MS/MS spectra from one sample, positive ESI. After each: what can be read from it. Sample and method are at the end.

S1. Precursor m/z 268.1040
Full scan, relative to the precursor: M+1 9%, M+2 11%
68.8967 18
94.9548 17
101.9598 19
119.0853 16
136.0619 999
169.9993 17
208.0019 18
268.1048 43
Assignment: Tentative composition C10H14N5O4+. Confidence 0.85. RT 13.1 min. Collision energy 35.
Peak formulas, by exact mass: 136.0619 = C5H6N5+; 268.1048 = C10H14N5O4+ (precursor)
Candidates for C10H13N5O4 [M+H]+, with the chance of each: 2-(hydroxymethyl)-5-(2-imino-1H-purin-9-yl)oxolane-3,4-diol, N=c1nc2c(c[nH]1)ncn2C1OC(CO)C(O)C1O (17%); Adenosine, Nc1ncnc2c1ncn2C1OC(CO)C(O)C1O (7%); Nc1nncc2c1ncn2C1OC(CO)C(O)C1O (6%); 2-(6-aminopurin-9-yl)-5-methoxyoxolane-3,4-diol, COC1OC(n2cnc3c(N)ncnc32)C(O)C1O (3%); none of these (67%)

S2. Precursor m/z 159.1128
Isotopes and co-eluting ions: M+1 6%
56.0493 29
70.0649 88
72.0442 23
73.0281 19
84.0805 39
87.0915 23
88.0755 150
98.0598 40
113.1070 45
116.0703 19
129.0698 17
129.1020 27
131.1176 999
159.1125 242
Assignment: Composition C7H15N2O2+; not identified further. Confidence 1.00. RT 12.8 min. Collision energy 35.
Peak formulas, by exact mass: 70.0649 = C4H8N+; 88.0755 = C4H10NO+; 98.0598 = C5H8NO+; 113.1070 = C6H13N2+; 131.1176 = C6H15N2O+; 159.1125 = C7H15N2O2+ (precursor)

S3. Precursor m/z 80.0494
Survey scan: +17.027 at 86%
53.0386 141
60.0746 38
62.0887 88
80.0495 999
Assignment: Composition C5H6N+; not identified further. Possibly formed in the source. Confidence 0.92. RT 12.9 min. Collision energy 35.
Peak formulas, by exact mass: 53.0386 = C4H5+; 80.0495 = C5H6N+ (precursor)

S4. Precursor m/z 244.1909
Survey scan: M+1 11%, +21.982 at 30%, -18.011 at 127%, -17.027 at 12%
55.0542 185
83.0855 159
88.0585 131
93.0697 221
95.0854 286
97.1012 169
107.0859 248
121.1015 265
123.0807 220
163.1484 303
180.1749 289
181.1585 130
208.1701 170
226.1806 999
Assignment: Ion C13H26NO3+, likely [M+H]+ of C13H25NO3; structure open. Class: Fatty Acyls. Confidence 0.93. RT 13.0 min. Collision energy 35.
Peak formulas, by exact mass: 55.0542 = C4H7+; 83.0855 = C6H11+; 93.0697 = C7H9+; 95.0854 = C7H11+; 97.1012 = C7H13+; 107.0859 = C8H11+; 121.1015 = C9H13+; 123.0807 = C8H11O+; 163.1484 = C12H19+; 180.1749 = C12H22N+; 181.1585 = C12H21O+; 208.1701 = C13H22NO+; 226.1806 = C13H24NO2+
Candidates for C13H25NO3 [M+H]+, with the chance of each: 13-amino-13-oxotridecanoic acid, NC(=O)CCCCCCCCCCCC(=O)O (in silico) (21%); none of these (79%)

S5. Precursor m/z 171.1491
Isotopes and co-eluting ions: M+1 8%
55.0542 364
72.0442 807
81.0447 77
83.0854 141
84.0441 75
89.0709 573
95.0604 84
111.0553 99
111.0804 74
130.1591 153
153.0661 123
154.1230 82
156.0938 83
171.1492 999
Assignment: Ion C9H19N2O+, likely [M+H]+ of C9H18N2O; structure open. Confidence 0.93. RT 13.3 min. Collision energy 35.
Peak formulas, by exact mass: 55.0542 = C4H7+; 72.0442 = C3H6NO+; 81.0447 = C4H5N2+; 83.0854 = C6H11+; 84.0441 = C4H6NO+; 89.0709 = C3H9N2O+; 111.0804 = C7H11O+; 154.1230 = C9H16NO+; 171.1492 = C9H19N2O+ (precursor)
Candidates for C9H18N2O [M+H]+, with the chance of each: 3-Cyclohexyl-1,1-dimethylurea, CN(C)C(=O)NC1CCCCC1 (49%); none of these (51%)

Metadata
Source: Homo sapiens
Acquired on: Thermo Orbitrap Fusion Lumos Tribrid
Clinical group: leukemia
Material: pre-infusion CD19 CAR-T cells
Method: HILIC positive mode
This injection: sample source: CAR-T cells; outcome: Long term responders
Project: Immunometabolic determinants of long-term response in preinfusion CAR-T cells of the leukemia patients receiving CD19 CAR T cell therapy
